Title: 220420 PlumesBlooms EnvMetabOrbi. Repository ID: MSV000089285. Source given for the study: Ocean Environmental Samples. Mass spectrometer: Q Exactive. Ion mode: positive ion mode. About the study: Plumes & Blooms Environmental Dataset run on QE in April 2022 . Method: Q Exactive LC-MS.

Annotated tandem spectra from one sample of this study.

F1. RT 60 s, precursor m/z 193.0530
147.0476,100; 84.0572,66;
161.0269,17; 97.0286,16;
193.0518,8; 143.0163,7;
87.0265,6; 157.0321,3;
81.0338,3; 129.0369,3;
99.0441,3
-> Likely formula C7H12O4S ([M+H]+, ion C7H13O4S+).
Peak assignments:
- 87.0265 C4H7S+
- 97.0286 C5H5O2+
- 143.0163 C6H7O2S+
- 147.0476 C6H11O2S+
- 161.0269 C6H9O3S+
- 193.0518 C7H13O4S+ (precursor)

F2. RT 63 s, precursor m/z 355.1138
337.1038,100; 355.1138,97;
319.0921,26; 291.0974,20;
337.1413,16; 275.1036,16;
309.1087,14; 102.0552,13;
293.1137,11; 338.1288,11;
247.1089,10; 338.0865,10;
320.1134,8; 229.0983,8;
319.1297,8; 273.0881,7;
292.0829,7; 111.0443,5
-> Likely formula C15H18N2O8 ([M+H]+, ion C15H19N2O8+).
Peak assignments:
- 102.0552 C4H8NO2+
- 111.0443 C6H7O2+
- 229.0983 C13H13N2O2+
- 247.1089 C13H15N2O3+
- 273.0881 C14H13N2O4+
- 275.1036 C14H15N2O4+
- 291.0974 C14H15N2O5+
- 293.1137 C14H17N2O5+
- 309.1087 C14H17N2O6+
- 319.0921 C15H15N2O6+
- 337.1038 C15H17N2O7+
- 338.0865 C15H16NO8+
- 355.1138 C15H19N2O8+ (precursor)

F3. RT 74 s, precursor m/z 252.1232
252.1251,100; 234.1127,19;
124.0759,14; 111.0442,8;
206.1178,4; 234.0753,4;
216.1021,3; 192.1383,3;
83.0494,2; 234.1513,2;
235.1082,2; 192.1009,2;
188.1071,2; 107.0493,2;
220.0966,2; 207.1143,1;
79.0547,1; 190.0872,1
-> Unknown.

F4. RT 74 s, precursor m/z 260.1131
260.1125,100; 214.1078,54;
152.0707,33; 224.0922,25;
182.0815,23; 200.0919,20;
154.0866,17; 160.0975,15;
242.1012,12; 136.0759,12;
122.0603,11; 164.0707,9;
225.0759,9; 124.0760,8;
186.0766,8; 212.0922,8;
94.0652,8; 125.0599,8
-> Likely formula C11H17NO6 ([M+H]+, ion C11H18NO6+). Class: Carboxylic acids and derivatives.
Peak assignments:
- 94.0652 C6H8N+
- 122.0603 C7H8NO+
- 124.0760 C7H10NO+
- 125.0599 C7H9O2+
- 136.0759 C8H10NO+
- 152.0707 C8H10NO2+
- 154.0866 C8H12NO2+
- 160.0975 C7H14NO3+
- 164.0707 C9H10NO2+
- 182.0815 C9H12NO3+
- 186.0766 C8H12NO4+
- 200.0919 C9H14NO4+
- 212.0922 C10H14NO4+
- 214.1078 C10H16NO4+
- 224.0922 C11H14NO4+
- 225.0759 C11H13O5+
- 260.1125 C11H18NO6+ (precursor)

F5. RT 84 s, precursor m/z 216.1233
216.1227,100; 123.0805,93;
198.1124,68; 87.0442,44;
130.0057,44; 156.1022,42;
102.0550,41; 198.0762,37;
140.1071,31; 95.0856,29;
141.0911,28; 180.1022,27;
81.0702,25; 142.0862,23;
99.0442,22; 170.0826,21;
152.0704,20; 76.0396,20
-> The ion is C10H18NO4+.
Peak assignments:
- 76.0396 C2H6NO2+
- 81.0702 C6H9+
- 87.0442 C4H7O2+
- 95.0856 C7H11+
- 99.0442 C5H7O2+
- 102.0550 C4H8NO2+
- 123.0805 C8H11O+
- 140.1071 C8H14NO+
- 141.0911 C8H13O2+
- 142.0862 C7H12NO2+
- 152.0704 C8H10NO2+
- 156.1022 C8H14NO2+
- 180.1022 C10H14NO2+
- 198.1124 C10H16NO3+
- 216.1227 C10H18NO4+ (precursor)

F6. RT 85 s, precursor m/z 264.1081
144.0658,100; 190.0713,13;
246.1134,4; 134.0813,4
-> Likely formula C10H17NO7 ([M+H]+, ion C10H18NO7+).
Candidates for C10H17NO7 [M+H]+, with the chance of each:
- CC(O)C(NC(CCCC(=O)O)C(=O)O)C(=O)O 0.10
- 2-acetamido-5-(2,3-dihydroxypropoxy)-5-oxopentanoic acid, CC(=O)NC(CCC(=O)OCC(O)CO)C(=O)O 0.08
- none of these 0.82
Peak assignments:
- 144.0658 C6H10NO3+
- 190.0713 C7H12NO5+

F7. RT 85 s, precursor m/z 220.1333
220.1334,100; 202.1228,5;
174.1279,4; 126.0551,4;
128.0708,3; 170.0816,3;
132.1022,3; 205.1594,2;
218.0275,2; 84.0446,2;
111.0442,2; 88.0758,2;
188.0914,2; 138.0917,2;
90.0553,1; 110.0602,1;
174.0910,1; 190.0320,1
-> The ion is C13H18NO2+.
Peak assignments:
- 84.0446 C4H6NO+
- 88.0758 C4H10NO+
- 90.0553 C3H8NO2+
- 110.0602 C6H8NO+
- 111.0442 C6H7O2+
- 126.0551 C6H8NO2+
- 128.0708 C6H10NO2+
- 132.1022 C6H14NO2+
- 138.0917 C8H12NO+
- 174.0910 C11H12NO+
- 174.1279 C12H16N+
- 202.1228 C13H16NO+
- 220.1334 C13H18NO2+ (precursor)

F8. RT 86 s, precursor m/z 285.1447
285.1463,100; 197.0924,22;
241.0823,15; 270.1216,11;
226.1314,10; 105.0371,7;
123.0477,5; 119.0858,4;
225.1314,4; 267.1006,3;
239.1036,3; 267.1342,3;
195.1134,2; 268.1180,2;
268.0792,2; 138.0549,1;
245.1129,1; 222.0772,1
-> Likely formula C13H20N2O5 ([M+H]+, ion C13H21N2O5+). Class: Carboxylic acids and derivatives.
Candidates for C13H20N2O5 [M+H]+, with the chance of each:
- Palythene, CC=CNC1=C(OC)C(=NCC(=O)O)CC(O)(CO)C1 0.46
- none of these 0.54
Peak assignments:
- 119.0858 C9H11+
- 138.0549 C7H8NO2+
- 195.1134 C10H15N2O2+
- 197.0924 C9H13N2O3+
- 222.0772 C11H12NO4+
- 226.1314 C11H18N2O3+•
- 239.1036 C11H15N2O4+
- 241.0823 C10H13N2O5+
- 245.1129 C10H17N2O5+
- 267.1342 C13H19N2O4+
- 268.1180 C13H18NO5+
- 270.1216 C12H18N2O5+•
- 285.1463 C13H21N2O5+ (precursor)
